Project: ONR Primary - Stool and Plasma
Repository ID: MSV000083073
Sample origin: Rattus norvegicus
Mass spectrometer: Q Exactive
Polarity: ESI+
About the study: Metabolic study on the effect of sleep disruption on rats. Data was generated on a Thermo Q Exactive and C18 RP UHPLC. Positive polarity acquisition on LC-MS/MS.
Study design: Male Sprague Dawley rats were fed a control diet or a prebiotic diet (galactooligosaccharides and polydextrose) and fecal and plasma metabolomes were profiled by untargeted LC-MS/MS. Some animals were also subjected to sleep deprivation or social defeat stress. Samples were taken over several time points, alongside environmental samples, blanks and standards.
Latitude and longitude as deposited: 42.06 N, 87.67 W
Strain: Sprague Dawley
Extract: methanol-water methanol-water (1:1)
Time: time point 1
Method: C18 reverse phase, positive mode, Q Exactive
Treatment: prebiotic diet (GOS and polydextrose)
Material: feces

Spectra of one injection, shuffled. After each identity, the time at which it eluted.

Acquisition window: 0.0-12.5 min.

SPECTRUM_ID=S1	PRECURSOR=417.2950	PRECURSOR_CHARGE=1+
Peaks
(60.0452 6) <C2H6NO+>
(106.0502 39) <C3H8NO3+>
(116.0349 8) <C4H6NO3+>
(145.0606 100) <C5H9N2O3+>
(211.8553 6)
(237.2208 13) <C16H29O+>
(266.2480 12) <C17H32NO+>
(312.2535 25) <C18H34NO3+>
(379.6556 7)
(381.2742 9) <C21H37N2O4+ (2 H2O lost)>
(399.2863 20) <C21H39N2O5+ (H2O lost)>
$$$$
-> Likely formula C21H40N2O6 ([M+H]+, ion C21H41N2O6+). Class: Carboxylic acids and derivatives. tR 6.05 min.
Structure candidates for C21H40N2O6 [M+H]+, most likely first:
- CCCCCCCCCCCCCC(O)CC(=O)NCC(=O)NC(CO)C(=O)O (in silico) 15%
- CC(C)CCCCCCCCCCC(O)CC(=O)NCC(=O)NC(CO)C(=O)O (in silico) 6%
- something else 79%

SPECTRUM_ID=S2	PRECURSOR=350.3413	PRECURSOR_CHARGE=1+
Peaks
(55.0551 9) <C4H7+>
(69.0706 12) <C5H9+>
(71.0863 18) <C5H11+>
(81.0704 10) <C6H9+>
(83.0859 5) <C6H11+>
(88.1125 100) <C5H14N+>
(97.1010 5) <C7H13+>
(145.0652 5)
(170.1539 10) <C10H20NO+>
(175.7863 4)
(184.1699 7) <C11H22NO+>
(198.1864 6) <C12H24NO+>
(220.1007 4)
(350.3410 40) <precursor>
$$$$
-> [M+H]+ of C23H43NO. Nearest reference: *NCCCCC with * = one 18:2 acyl chain; the fit is partial. tR 8.50 min.

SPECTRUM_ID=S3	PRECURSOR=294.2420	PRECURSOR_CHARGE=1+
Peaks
(69.0707 3) <C5H9+>
(94.0657 4) <C6H8N+>
(126.1605 4)
(138.1278 8) <C9H16N+>
(150.1277 5) <C10H16N+>
(154.9030 3)
(220.1702 4) <C14H22NO+ (C4H10O lost)>
(263.2381 5)
(276.2316 28) <C18H30NO+ (H2O lost)>
(294.2422 100) <precursor>
$$$$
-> Likely formula C18H31NO2 ([M+H]+, ion C18H32NO2+). tR 6.82 min.

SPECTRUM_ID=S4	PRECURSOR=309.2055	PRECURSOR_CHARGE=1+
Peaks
(67.0550 2)
(69.0705 3)
(81.0706 3)
(83.0862 3)
(93.0701 2)
(123.0442 100) <C7H7O2+>
(137.0597 3)
(149.0593 8) <C9H9O2+>
(163.0753 10) <C10H11O2+>
(177.0910 2)
(249.1841 7) <C16H25O2+ (C2H4O2 lost)>
(277.1796 48) <C17H25O3+ (CH4O lost)>
(278.1827 4)
(309.2045 4) <precursor>
$$$$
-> Likely formula C18H28O4 ([M+H]+, ion C18H29O4+). tR 5.90 min.
Structure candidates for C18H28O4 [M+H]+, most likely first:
- COC(=O)CCCCCCCCCCc1cc(O)cc(O)c1 (in silico) 16%
- something else 84%

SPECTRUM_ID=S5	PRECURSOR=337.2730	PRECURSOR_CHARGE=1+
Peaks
(55.0550 15) <C4H7+>
(57.0343 17) <C3H5O+>
(57.0707 7) <C4H9+>
(67.0549 40) <C5H7+>
(69.0705 32) <C5H9+>
(79.0548 7) <C6H7+>
(81.0704 58) <C6H9+>
(83.0861 24) <C6H11+>
(91.0546 5) <C7H7+>
(93.0703 12) <C7H9+>
(95.0860 59) <C7H11+>
(97.1016 16) <C7H13+>
(107.0859 9) <C8H11+>
(109.1015 35) <C8H13+>
(119.0855 7) <C9H11+>
(121.1013 12) <C9H13+>
(123.1169 18) <C9H15+>
(133.1012 9) <C10H13+>
(135.1169 8) <C10H15+>
(137.1324 8) <C10H17+>
(147.1169 6) <C11H15+>
(149.1326 7) <C11H17+>
(161.1324 7) <C12H17+>
(163.1475 5) <C12H19+>
(175.1475 5)
(245.2262 8) <C18H29+ (C3H8O3 lost)>
(263.2369 13) <C18H31O+ (C3H6O2 lost)>
(337.2733 100) <precursor>
$$$$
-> Ion formula C21H37O3+; adduct and structure open. tR 7.29 min.

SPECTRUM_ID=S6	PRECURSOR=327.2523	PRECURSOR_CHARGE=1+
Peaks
(67.0549 6) <C5H7+>
(71.0863 6) <C5H11+>
(81.0706 7) <C6H9+>
(93.0701 7) <C7H9+>
(95.0164 12)
(95.0861 12) <C7H11+>
(99.0810 10) <C6H11O+>
(109.1013 10) <C8H13+>
(111.1071 6)
(137.0953 5)
(151.1116 13) <C10H15O+>
(193.8754 6)
(245.0464 6)
(277.2165 69) <C18H29O2+ (CH6O2 lost)>
(295.1951 7)
(295.2269 100) <C18H31O3+ (CH4O lost)>
(296.2281 9)
$$$$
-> Likely formula C19H34O4 ([M+H]+, ion C19H35O4+). Class: Fatty Acyls. tR 6.89 min.
Structure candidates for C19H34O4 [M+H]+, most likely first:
- methyl 10,13-dioxooctadecanoate, CCCCCC(=O)CCC(=O)CCCCCCCCC(=O)OC 5%
- dimethyl heptadec-8-enedioate, COC(=O)CCCCCCC=CCCCCCCCC(=O)OC 4%
- methyl 9,12-dioxooctadecanoate, CCCCCCC(=O)CCC(=O)CCCCCCCC(=O)OC 3%
- something else 88%

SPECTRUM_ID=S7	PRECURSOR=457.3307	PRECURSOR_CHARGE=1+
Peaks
(81.0705 34) <C6H9+>
(93.0703 22) <C7H9+>
(95.0859 100) <C7H11+>
(107.0858 46) <C8H11+>
(109.1015 51) <C8H13+>
(111.0805 22) <C7H11O+>
(119.0856 28) <C9H11+>
(121.1013 43) <C9H13+>
(123.1169 30) <C9H15+>
(133.1011 32) <C10H13+>
(135.1168 51) <C10H15+>
(139.1118 16) <C9H15O+>
(145.1012 17) <C11H13+>
(147.1168 28) <C11H15+>
(149.0959 34) <C10H13O+>
(149.1322 27) <C11H17+>
(159.1166 28) <C12H15+>
(161.1323 22) <C12H17+>
(163.1485 16) <C12H19+>
(173.1331 26) <C13H17+>
(175.1482 32) <C13H19+>
(177.1637 20) <C13H21+>
(187.1473 23)
(189.1639 22) <C14H21+>
(201.1631 20) <C15H21+>
(203.1794 24) <C15H23+>
(219.1748 18) <C15H23O+>
(439.3557 16)
$$$$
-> Ion formula C29H45O4+; adduct and structure open. tR 6.18 min.

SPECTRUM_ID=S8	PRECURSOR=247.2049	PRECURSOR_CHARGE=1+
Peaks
(64.8986 2)
(67.0549 2)
(81.0705 6) <C6H9+>
(93.0702 6) <C7H9+>
(95.0861 13) <C7H11+>
(98.0619 2)
(105.0702 6) <C8H9+>
(107.0858 8) <C8H11+>
(109.1015 8) <C8H13+>
(110.1052 2)
(119.0859 6) <C9H11+>
(121.1010 6) <C9H13+>
(124.0871 46)
(133.1008 12) <C10H13+>
(135.1166 5) <C10H15+>
(147.1165 3)
(148.0869 3)
(149.1328 3)
(158.8141 3)
(159.1167 7) <C12H15+ (C5H12O lost)>
(173.1327 7) <C13H17+ (C4H10O lost)>
(187.1483 4)
(189.1638 17) <C14H21+ (C3H6O lost)>
(229.1950 100) <C17H25+ (H2O lost)>
(230.1985 8)
(247.2052 52) <precursor>
$$$$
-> Ion formula C17H27O+; adduct and structure open. tR 7.11 min.
Structure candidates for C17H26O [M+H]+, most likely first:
- CC(=O)CC1(C)C2CC3(CC=C2C)C(C)CCC13 13%
- CCC=CCC=CCC=CCC=CCCC(C)=O (in silico) 3%
- something else 84%

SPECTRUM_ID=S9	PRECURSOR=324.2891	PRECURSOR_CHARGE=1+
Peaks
(62.0608 100) <C2H8NO+>
(67.0550 6) <C5H7+>
(69.0705 5) <C5H9+>
(81.0704 11) <C6H9+>
(83.0861 3)
(93.0704 3)
(95.0859 9) <C7H11+>
(107.0859 2)
(109.1015 5) <C8H13+>
(121.1013 2)
(123.1171 3)
(133.1012 2)
(306.2791 2)
(307.2615 3)
(324.2898 16) <precursor>
$$$$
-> [M+H]+ of NAE 18:2, C20H37NO2. tR 6.92 min.

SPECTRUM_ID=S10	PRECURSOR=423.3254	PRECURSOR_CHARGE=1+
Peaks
(69.0704 8) <C5H9+>
(81.0705 32) <C6H9+>
(93.0705 6) <C7H9+>
(95.0861 20) <C7H11+>
(107.0859 5) <C8H11+>
(109.1016 14) <C8H13+>
(109.9572 4)
(119.0860 4) <C9H11+>
(121.1015 9) <C9H13+>
(123.1173 12) <C9H15+>
(133.1016 6) <C10H13+>
(135.1167 7) <C10H15+>
(165.0910 100) <C10H13O2+>
(166.0948 8)
(190.1682 4)
(203.1076 4) <C13H15O2+>
(203.1795 7) <C15H23+>
(205.1228 18) <C13H17O2+>
(219.1369 4)
(231.1376 6) <C15H19O2+>
(423.3262 11) <precursor>
$$$$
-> Ion formula C29H43O2+; adduct and structure open. Class: Prenol lipids. tR 9.30 min.
Structure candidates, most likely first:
- CC(C)=CCCC(C)=CC=CC(C)=CCCC1(C)CCc2c(C)c(O)c(C)c(C)c2O1 as [M+H]+ 22%
- Vatiquinone, CC(C)=CCCC(C)=CCCC(C)=CCCC(C)(O)CCC1=C(C)C(=O)C(C)=C(C)C1=O as [M+H-H2O]+ 21%
- something else 57%

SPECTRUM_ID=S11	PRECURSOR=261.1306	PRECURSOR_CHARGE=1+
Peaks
(81.0703 9) <C6H9+>
(93.0706 10) <C7H9+>
(121.1014 8) <C9H13+>
(145.1010 9) <C11H13+>
(147.1166 16) <C11H15+>
(149.1322 10) <C11H17+>
(161.1334 8) <C12H17+ (C4H4OS lost)>
(173.1328 6) <C13H17+ (C3H4OS lost)>
(219.1735 8)
(243.2110 9)
(261.1310 100) <precursor>
$$$$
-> Level 4: C16H21OS+. tR 6.69 min.
